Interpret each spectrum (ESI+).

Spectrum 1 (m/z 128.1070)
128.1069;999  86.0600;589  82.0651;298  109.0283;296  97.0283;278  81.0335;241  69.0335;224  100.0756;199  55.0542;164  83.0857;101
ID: Composition C7H14NO+; not identified further. Observed at 110 s. Energy setting: 25.

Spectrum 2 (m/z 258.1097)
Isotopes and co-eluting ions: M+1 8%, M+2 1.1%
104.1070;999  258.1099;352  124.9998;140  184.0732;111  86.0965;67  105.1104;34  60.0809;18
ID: Glycero-3-phosphocholine, C8H20NO6P, [M+H]+, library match (level 2). SMILES C(OP(=O)([O-])OCC[N+](C)(C)C)C(O)CO No standard was run, so an isomer is possible. Compound class: Glycerophospholipids. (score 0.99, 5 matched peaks). Observed at 106 s. Energy setting: 25.

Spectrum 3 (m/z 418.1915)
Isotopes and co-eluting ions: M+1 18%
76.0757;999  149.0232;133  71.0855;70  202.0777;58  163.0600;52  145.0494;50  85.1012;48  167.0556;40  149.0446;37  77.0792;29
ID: Precursor ion composition C15H32NO12+; no structure assigned. Observed at 126 s. Energy setting: 25.

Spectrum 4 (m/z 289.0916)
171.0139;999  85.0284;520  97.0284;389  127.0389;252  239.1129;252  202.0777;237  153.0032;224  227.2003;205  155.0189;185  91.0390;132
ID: Main product ions: 171.0139 C3H7O8+, 85.0284 C4H5O2+. Composition C12H17O8+; not identified further. Observed at 117 s. Energy setting: 25.

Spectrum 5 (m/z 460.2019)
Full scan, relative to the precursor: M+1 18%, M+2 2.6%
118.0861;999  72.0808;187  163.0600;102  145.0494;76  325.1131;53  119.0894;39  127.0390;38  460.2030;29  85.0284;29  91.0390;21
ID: Fragments: 325.1131 C12H21O10+, 163.0600 C6H11O5+, 145.0494 C6H9O4+. The ion is best explained as C17H34NO13+. Observed at 125 s. Energy setting: 25.

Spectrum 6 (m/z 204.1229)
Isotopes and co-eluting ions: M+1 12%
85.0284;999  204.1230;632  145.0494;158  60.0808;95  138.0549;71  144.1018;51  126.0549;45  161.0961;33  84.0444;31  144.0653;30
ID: The precursor loses C3H9N (trimethylamine) to 145.0494, C2H4O2 (acetic acid) to 144.1018. Characteristic ions: 85.0284 acylcarnitine marker, 60.0808 protonated trimethylamine. Putatively Acetylcarnitine (C9H18NO4, [M]+): CC(=O)OC(CC(=O)O)C[N+](C)(C)C In shorthand, CAR 2:0. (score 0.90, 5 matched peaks). Observed at 115 s. Energy setting: 25.

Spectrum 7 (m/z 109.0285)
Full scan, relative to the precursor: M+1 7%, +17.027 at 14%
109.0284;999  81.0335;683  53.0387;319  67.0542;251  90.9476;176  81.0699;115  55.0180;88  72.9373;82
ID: Composition C6H5O2+; not identified further. Observed at 111 s. Energy setting: 25.
Candidates, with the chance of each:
  5-Hydroxymethyl-2-furancarboxaldehyde, O=Cc1ccc(CO)o1 as [M+H-H2O]+, p=9%
  pyrylium-3-carbaldehyde, O=Cc1ccc[o+]c1 as [M]+, p=4%
  1,4-benzoquinone, O=C1C=CC(=O)C=C1 as [M+H]+, p=4%
  4-oxohexa-2,5-dienoic acid, C=CC(=O)C=CC(=O)O as [M+H-H2O]+, p=4%
  something else, p=79%

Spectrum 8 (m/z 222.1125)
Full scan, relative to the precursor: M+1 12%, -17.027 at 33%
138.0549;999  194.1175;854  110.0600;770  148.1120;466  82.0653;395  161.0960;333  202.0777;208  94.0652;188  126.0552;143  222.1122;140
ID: Likely formula C12H15NO3 ([M+H]+, ion C12H16NO3+). Observed at 117 s. Energy setting: 25.
Candidates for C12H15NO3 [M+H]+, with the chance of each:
  CCC(C)C1C(=O)OCc2ccc(C=O)n21, p=23%
  Cc1ccc(C=O)n1C1C(=O)OC(C)C1C (in silico), p=3%
  something else, p=74%

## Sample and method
Species: Homo sapiens
Instrument: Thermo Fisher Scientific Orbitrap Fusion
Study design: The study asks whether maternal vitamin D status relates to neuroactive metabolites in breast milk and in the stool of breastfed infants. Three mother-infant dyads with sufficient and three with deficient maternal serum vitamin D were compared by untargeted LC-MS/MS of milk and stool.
Extract: methanol
Material: breast milk
Clinical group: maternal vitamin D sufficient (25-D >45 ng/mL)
Sample: sample source: Maternal Breast Milk MS Ionization; chromatography: Reversed phase; Phenomenex Luna C18 (100 mm x 1 mm, 3-micron, 100 angstrom Pore)
Data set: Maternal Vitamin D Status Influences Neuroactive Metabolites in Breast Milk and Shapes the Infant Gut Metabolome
